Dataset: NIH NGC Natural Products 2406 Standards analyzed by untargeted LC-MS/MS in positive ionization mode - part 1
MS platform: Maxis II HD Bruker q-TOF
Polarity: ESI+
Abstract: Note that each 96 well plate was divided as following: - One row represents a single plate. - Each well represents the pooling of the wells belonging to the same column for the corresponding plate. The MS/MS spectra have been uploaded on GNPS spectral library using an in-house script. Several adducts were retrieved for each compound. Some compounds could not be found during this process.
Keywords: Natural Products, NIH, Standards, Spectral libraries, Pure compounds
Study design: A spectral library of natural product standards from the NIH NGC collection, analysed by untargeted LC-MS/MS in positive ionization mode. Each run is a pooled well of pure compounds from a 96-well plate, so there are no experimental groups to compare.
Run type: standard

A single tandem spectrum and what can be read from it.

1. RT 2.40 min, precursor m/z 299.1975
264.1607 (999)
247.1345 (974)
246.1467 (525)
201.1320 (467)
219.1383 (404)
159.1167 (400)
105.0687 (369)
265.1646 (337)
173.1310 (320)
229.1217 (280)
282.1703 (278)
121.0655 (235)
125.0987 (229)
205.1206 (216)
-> Ion formula C15H27N2O4+; adduct and structure open.
Fragment ions: 105.0687: C8H9+; 121.0655: C8H9O+; 159.1167: C12H15+; 173.1310: C13H17+; 219.1383: C14H19O2+ (loss of CH8N2O2); 246.1467: C15H20NO2+ (loss of 2 H2O + NH3); 264.1607: C15H22NO3+ (loss of H2O + NH3); 282.1703: C15H24NO4+ (loss of NH3)
Possible structures for C15H23NO4 [M+NH4]+ (probability): Cycloheximide, CC1CC(C)C(=O)C(C(O)CC2CC(=O)NC(=O)C2)C1, p=0.26; CC1CC(C)C(=O)C(C2CC(CC(N)=O)CC(=O)O2)C1, p=0.06; CC1CC(C)C(=O)C(C(O)CC2CCC(=O)NC2=O)C1, p=0.03; something else, p=0.65
